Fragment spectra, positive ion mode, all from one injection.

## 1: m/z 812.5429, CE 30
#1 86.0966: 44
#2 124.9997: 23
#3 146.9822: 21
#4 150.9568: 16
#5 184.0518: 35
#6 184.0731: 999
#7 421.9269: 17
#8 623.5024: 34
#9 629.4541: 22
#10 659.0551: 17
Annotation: Composition C44H79NO10P+; not identified further. Estimated probability 0.97. tR 465 s.
Peak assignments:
  184.0731 C5H15NO4P+
  86.0966 C5H12N+

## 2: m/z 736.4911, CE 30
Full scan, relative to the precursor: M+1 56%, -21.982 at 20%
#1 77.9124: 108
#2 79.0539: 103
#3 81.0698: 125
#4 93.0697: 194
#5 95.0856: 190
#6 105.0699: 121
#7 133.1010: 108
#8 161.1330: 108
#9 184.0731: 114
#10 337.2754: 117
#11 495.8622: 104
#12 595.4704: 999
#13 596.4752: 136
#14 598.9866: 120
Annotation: Composition C41H71NO8P+; not identified further. Estimated probability 1.00. tR 467 s.
Peak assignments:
  595.4704 C39H63O4+ (C2H8NO4P lost)
  337.2754 C24H35N+•
  184.0731 C5H15NO4P+
  161.1330 C12H17+
  133.1010 C10H13+
  105.0699 C8H9+
  95.0856 C7H11+
  93.0697 C7H9+
  81.0698 C6H9+
  79.0539 C6H7+

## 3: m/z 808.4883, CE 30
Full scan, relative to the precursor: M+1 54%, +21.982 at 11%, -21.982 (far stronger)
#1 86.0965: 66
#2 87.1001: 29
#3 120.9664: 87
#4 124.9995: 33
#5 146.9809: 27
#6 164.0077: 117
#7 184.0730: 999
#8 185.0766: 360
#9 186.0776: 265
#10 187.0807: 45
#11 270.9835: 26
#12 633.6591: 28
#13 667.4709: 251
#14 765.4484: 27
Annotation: Composition C45H72NNaO8P+; not identified further. Likely class: Glycerophospholipids. This ion alone may not settle the call. Estimated probability 0.98. tR 468 s.
Peak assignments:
  667.4709 C41H66NO4P+•
  164.0077 C2H8NNaO4P+
  86.0965 C5H12N+

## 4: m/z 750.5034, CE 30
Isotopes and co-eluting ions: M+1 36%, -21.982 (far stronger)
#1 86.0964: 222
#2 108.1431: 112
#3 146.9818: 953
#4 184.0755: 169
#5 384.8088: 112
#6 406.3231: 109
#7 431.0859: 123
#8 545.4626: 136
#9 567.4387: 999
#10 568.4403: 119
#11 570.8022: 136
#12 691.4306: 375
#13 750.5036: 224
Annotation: Likely formula C40H74NO8P ([M+Na]+, ion C40H74NNaO8P+). Estimated probability 0.91. tR 475 s.
Peak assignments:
  750.5036 C40H74NNaO8P+ (precursor)
  691.4306 C37H65NaO8P+ (C3H9N lost)
  184.0755 C12H10NO+
  146.9818 C2H5NaO4P+
  86.0964 C5H12N+

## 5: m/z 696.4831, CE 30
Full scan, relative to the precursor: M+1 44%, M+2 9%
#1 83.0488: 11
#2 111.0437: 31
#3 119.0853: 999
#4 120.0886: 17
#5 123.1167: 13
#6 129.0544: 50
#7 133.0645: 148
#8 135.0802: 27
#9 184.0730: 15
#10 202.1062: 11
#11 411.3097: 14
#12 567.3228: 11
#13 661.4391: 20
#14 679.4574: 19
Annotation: Precursor ion composition C42H66NO7+; no structure assigned. tR 477 s.
Peak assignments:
  133.0645 C9H9O+
  129.0544 C6H9O3+
  119.0853 C9H11+

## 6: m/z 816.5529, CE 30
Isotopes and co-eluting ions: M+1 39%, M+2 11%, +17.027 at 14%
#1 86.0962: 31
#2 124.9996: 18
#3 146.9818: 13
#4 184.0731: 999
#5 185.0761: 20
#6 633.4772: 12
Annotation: Composition C47H79NO8P+; not identified further. Estimated probability 0.92. tR 488 s.
Peak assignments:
  184.0731 C5H15NO4P+

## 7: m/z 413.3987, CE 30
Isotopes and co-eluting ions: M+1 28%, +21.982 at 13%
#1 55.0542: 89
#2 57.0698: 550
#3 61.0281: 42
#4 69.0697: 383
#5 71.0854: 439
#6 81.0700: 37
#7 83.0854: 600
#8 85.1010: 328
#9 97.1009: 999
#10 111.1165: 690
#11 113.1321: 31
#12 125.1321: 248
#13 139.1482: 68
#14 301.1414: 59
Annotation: Likely formula C26H52O3 ([M+H]+, ion C26H53O3+). Estimated probability 0.98. tR 497 s.
Peak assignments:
  139.1482 C10H19+
  125.1321 C9H17+
  111.1165 C8H15+
  97.1009 C7H13+
  85.1010 C6H13+
  83.0854 C6H11+
  71.0854 C5H11+
  69.0697 C5H9+
  61.0281 C2H5O2+
  57.0698 C4H9+
  55.0542 C4H7+

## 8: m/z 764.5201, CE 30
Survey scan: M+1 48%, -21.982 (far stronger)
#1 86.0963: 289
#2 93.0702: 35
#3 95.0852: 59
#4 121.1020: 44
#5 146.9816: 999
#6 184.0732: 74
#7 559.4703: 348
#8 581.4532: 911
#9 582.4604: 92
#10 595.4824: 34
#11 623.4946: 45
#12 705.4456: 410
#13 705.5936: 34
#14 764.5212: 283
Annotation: Likely formula C41H76NO8P ([M+Na]+, ion C41H76NNaO8P+). Estimated probability 0.97. tR 499 s.
Peak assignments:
  764.5212 C41H76NNaO8P+ (precursor)
  705.4456 C38H67NaO8P+ (C3H9N lost)
  582.4604 C32H66NNaO4P+ (C9H10O4 lost)
  559.4703 C36H63O4+
  146.9816 C2H5NaO4P+
  95.0852 C7H11+
  86.0963 C5H12N+

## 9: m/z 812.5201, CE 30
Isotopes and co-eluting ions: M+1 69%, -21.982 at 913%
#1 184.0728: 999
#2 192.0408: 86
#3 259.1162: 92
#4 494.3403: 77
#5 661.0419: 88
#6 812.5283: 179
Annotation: Composition C45H76NNaO8P+; not identified further. Likely class: Glycerophospholipids. This ion alone may not settle the call. Estimated probability 0.93. tR 499 s.

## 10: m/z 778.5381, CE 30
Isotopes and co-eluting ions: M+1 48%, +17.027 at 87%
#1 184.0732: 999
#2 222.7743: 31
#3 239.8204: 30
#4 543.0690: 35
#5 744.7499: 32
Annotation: Level 3: PC 36:6 | C44H76NO8P | [M+H]+. tR 502 s.
Peak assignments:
  184.0732 C5H15NO4P+

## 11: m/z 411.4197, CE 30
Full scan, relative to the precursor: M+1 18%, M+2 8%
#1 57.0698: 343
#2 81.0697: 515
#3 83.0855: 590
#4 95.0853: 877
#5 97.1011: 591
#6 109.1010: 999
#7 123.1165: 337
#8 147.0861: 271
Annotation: Likely formula C27H54O2 ([M+H]+, ion C27H55O2+). Estimated probability 0.94. tR 505 s.
Peak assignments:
  123.1165 C9H15+
  109.1010 C8H13+
  97.1011 C7H13+
  95.0853 C7H11+
  83.0855 C6H11+
  81.0697 C6H9+
  57.0698 C4H9+

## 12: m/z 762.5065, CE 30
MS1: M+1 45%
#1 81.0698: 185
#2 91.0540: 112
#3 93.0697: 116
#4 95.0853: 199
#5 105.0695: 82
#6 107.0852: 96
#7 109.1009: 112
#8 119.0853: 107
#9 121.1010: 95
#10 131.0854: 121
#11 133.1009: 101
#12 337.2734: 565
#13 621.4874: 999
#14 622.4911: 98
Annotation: PE 38:7, C43H72NO8P, [M+H]+; phosphatidylethanolamine by its class-specific fragments. tR 514 s.
Peak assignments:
  621.4874 C41H65O4+ (C2H8NO4P lost)
  337.2734 C21H37O3+
  133.1009 C10H13+
  131.0854 C10H11+
  121.1010 C9H13+
  119.0853 C9H11+
  109.1009 C8H13+
  107.0852 C8H11+
  105.0695 C8H9+
  95.0853 C7H11+
  93.0697 C7H9+
  91.0540 C7H7+
  81.0698 C6H9+

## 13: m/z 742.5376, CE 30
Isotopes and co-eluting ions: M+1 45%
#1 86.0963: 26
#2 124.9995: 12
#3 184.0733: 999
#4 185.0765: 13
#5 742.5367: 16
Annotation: Likely formula C41H76NO8P ([M+H]+, ion C41H77NO8P+). Estimated probability 0.98. tR 515 s.
Peak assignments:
  742.5367 C41H77NO8P+ (precursor)
  184.0733 C5H15NO4P+

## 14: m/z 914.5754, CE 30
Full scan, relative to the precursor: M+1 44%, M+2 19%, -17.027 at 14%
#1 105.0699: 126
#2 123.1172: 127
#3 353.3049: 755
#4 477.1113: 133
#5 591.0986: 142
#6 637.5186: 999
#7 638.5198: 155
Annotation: Lipid: PI 39:6 (C48H81O13P, [M+NH4]+). tR 515 s.
Peak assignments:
  637.5186 C42H69O4+
  353.3049 C22H41O3+
  123.1172 C9H15+
  105.0699 C8H9+

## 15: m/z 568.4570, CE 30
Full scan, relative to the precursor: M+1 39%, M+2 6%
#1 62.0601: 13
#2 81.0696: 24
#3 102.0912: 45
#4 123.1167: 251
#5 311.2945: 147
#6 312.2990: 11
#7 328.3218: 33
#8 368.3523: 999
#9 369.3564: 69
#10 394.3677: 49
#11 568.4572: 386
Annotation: Ion formula probably C33H62NO6+. Estimated probability 0.85. tR 517 s.
Peak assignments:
  568.4572 C33H62NO6+ (precursor)
  394.3677 C25H48NO2+ (C8H14O4 lost)
  368.3523 C23H46NO2+
  311.2945 C20H39O2+
  123.1167 C9H15+
  102.0912 C5H12NO+

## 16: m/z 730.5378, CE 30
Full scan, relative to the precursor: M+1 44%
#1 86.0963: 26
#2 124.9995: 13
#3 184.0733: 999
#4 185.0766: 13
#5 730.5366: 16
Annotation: Composition C40H77NO8P+; not identified further. Estimated probability 1.00. tR 538 s.
Peak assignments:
  730.5366 C40H77NO8P+ (precursor)
  184.0733 C5H15NO4P+

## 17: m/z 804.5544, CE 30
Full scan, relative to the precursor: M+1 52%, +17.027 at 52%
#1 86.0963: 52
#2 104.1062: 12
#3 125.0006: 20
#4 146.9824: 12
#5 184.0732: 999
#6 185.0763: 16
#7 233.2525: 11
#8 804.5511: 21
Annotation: phosphatidylcholine; PC 38:7; C46H78NO8P; [M+H]+. tR 538 s.
Peak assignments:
  804.5511 C46H79NO8P+ (precursor)
  184.0732 C5H15NO4P+
  86.0963 C5H12N+

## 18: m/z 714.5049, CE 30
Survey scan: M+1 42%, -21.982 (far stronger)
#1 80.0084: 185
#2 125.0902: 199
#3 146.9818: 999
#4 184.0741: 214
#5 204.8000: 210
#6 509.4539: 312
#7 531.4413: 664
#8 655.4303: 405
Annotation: Likely formula C37H74NO8P ([M+Na]+, ion C37H74NNaO8P+). Likely class: Glycerophospholipids. Estimated probability 0.94. tR 540 s.
Peak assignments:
  655.4303 C34H65NaO8P+ (C3H9N lost)
  509.4539 C30H62NaO4+
  146.9818 C2H5NaO4P+

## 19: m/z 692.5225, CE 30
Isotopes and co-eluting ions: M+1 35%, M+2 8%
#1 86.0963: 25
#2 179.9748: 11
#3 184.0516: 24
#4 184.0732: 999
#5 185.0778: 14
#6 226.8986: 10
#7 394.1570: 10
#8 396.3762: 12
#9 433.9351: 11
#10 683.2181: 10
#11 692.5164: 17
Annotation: PC 29:0, C37H74NO8P, [M+H]+; phosphatidylcholine by its class-specific fragments. tR 543 s.
Peak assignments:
  692.5164 C37H75NO8P+ (precursor)
  184.0732 C5H15NO4P+

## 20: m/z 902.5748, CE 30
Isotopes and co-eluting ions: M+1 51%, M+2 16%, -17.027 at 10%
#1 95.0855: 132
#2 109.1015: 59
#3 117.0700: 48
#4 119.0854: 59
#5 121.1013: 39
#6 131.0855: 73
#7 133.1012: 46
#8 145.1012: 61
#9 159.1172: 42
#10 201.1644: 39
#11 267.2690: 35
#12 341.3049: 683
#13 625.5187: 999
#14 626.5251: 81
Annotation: Level 3: PI 38:5 | C47H81O13P | [M+NH4]+. tR 555 s.
Peak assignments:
  626.5251 C37H73NO4P+
  625.5187 C41H69O4+
  341.3049 C21H41O3+
  159.1172 C12H15+
  145.1012 C11H13+
  133.1012 C10H13+
  131.0855 C10H11+
  119.0854 C9H11+
  117.0700 C9H9+
  109.1015 C8H13+
  95.0855 C7H11+

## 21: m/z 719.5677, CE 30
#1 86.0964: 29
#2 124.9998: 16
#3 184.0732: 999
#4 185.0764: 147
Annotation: Likely formula C39H79N2O7P ([M+H]+, ion C39H80N2O7P+). Estimated probability 0.91. tR 556 s.
Peak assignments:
  184.0732 C5H15NO4P+

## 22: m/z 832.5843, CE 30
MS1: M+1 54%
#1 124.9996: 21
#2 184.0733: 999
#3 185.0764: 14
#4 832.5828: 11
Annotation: Likely formula C48H82NO8P ([M+H]+, ion C48H83NO8P+). Estimated probability 0.99. tR 558 s.
Peak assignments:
  832.5828 C48H83NO8P+ (precursor)
  184.0733 C5H15NO4P+

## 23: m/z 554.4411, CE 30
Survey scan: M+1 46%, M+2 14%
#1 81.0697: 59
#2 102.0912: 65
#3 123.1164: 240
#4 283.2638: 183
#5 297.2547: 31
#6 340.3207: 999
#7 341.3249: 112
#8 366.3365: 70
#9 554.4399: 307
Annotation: Composition C32H60NO6+; not identified further. Estimated probability 0.96. tR 560 s.
Peak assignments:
  554.4399 C32H60NO6+ (precursor)
  366.3365 C23H44NO2+ (C9H16O4 lost)
  340.3207 C21H42NO2+
  123.1164 C9H15+
  102.0912 C5H12NO+
  81.0697 C6H9+

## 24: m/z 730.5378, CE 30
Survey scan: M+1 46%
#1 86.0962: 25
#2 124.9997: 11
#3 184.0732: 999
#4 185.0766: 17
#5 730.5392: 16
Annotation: Composition C40H77NO8P+; not identified further. Estimated probability 1.00. tR 562 s.
Peak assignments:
  730.5392 C40H77NO8P+ (precursor)
  184.0732 C5H15NO4P+

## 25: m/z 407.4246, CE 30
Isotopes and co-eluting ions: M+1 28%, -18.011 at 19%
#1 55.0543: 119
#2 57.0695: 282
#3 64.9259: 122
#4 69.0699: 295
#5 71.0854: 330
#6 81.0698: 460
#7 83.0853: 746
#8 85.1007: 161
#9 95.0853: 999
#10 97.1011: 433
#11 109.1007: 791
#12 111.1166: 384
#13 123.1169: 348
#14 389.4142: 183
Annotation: Composition C28H55O+; not identified further. Estimated probability 0.97. tR 565 s.
Possible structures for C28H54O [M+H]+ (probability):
  octacosa-19,22-dien-10-ol, CCCCCC=CCC=CCCCCCCCCC(O)CCCCCCCCC, p=0.09
  octacosa-19,22-dien-11-ol, CCCCCC=CCC=CCCCCCCCC(O)CCCCCCCCCC, p=0.05
  CCCCCCCCC=CCCCCCCCCCCCCCCCCC(C)=O (in silico), p=0.03
  none of these, p=0.83
Peak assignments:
  389.4142 C28H53+ (H2O lost)
  123.1169 C9H15+
  111.1166 C8H15+
  109.1007 C8H13+
  97.1011 C7H13+
  95.0853 C7H11+
  85.1007 C6H13+
  83.0853 C6H11+
  81.0698 C6H9+
  71.0854 C5H11+
  69.0699 C5H9+
  57.0695 C4H9+
  55.0543 C4H7+

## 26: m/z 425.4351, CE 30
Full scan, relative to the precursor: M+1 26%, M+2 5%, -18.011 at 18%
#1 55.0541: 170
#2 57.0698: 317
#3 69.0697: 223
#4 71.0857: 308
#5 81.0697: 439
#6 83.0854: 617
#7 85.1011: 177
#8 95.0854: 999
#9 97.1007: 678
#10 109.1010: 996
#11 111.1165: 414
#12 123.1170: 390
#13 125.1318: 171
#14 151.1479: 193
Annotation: Likely formula C28H56O2 ([M+H]+, ion C28H57O2+). Estimated probability 0.88. tR 567 s.
Possible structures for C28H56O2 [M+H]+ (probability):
  octacos-11-ene-1,28-diol, OCCCCCCCCCCC=CCCCCCCCCCCCCCCCCO, p=0.05
  16-hydroxy-26-methylheptacosan-2-one, CC(=O)CCCCCCCCCCCCCC(O)CCCCCCCCCC(C)C, p=0.04
  octacos-10-ene-1,12-diol, CCCCCCCCCCCCCCCCC(O)C=CCCCCCCCCCO, p=0.04
  5-hydroxyoctacosan-9-one, CCCCCCCCCCCCCCCCCCCC(=O)CCCC(O)CCCC, p=0.03
  none of these, p=0.84
Peak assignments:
  151.1479 C11H19+
  125.1318 C9H17+
  123.1170 C9H15+
  111.1165 C8H15+
  109.1010 C8H13+
  97.1007 C7H13+
  95.0854 C7H11+
  85.1011 C6H13+
  83.0854 C6H11+
  81.0697 C6H9+
  71.0857 C5H11+
  69.0697 C5H9+
  57.0698 C4H9+
  55.0541 C4H7+

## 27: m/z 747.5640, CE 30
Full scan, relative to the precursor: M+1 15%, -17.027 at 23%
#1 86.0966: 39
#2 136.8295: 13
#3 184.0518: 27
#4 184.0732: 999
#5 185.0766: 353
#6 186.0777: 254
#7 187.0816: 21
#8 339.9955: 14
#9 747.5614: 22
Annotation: Composition C40H80N2O8P+; not identified further. This ion alone may not settle the call. Estimated probability 0.95. tR 578 s.
Peak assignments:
  747.5614 C40H80N2O8P+ (precursor)
  184.0732 C5H15NO4P+

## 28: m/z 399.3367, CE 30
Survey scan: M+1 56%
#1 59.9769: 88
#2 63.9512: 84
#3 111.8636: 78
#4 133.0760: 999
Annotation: Composition C26H43N2O+; not identified further. Estimated probability 0.97. tR 578 s.
Peak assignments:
  133.0760 C8H9N2+

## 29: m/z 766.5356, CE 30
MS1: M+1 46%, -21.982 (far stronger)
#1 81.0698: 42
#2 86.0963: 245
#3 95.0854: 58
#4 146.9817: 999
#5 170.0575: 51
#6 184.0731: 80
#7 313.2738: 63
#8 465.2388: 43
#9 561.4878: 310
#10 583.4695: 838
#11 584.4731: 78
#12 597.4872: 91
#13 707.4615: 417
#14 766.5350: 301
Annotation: Ion formula probably C41H78NNaO8P+. tR 585 s.
Peak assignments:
  766.5350 C41H78NNaO8P+ (precursor)
  707.4615 C38H69NaO8P+ (C3H9N lost)
  597.4872 C39H65O4+ (C2H13NNaO4P lost)
  561.4878 C36H65O4+
  313.2738 C19H37O3+
  146.9817 C2H5NaO4P+
  95.0854 C7H11+
  86.0963 C5H12N+
  81.0698 C6H9+

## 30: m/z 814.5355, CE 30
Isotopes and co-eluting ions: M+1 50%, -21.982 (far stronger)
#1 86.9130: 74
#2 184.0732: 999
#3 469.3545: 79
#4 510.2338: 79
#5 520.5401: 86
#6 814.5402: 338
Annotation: Composition C45H78NNaO8P+; not identified further. This ion alone may not settle the call. Estimated probability 0.98. tR 598 s.

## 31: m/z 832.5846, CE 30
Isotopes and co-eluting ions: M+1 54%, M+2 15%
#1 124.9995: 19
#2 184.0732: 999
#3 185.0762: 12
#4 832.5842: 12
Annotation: Likely formula C48H82NO8P ([M+H]+, ion C48H83NO8P+). Likely class: Glycerophospholipids. Estimated probability 0.99. tR 599 s.
Peak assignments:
  832.5842 C48H83NO8P+ (precursor)
  184.0732 C5H15NO4P+

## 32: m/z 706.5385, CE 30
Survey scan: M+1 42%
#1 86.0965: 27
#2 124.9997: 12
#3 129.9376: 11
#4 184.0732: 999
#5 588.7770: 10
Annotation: phosphatidylcholine; PC 30:0; C38H76NO8P; [M+H]+. tR 625 s.
Peak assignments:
  184.0732 C5H15NO4P+

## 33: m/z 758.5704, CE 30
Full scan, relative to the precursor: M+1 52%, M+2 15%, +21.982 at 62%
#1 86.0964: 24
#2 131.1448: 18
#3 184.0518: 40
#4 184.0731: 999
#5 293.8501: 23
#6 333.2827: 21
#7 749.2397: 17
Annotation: PC 34:2, C42H80NO8P, [M+H]+; phosphatidylcholine by its class-specific fragments. tR 628 s.
Peak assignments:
  184.0731 C5H15NO4P+

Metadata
Mass spectrometer: Thermo Orbitrap ID-X Tribrid
Study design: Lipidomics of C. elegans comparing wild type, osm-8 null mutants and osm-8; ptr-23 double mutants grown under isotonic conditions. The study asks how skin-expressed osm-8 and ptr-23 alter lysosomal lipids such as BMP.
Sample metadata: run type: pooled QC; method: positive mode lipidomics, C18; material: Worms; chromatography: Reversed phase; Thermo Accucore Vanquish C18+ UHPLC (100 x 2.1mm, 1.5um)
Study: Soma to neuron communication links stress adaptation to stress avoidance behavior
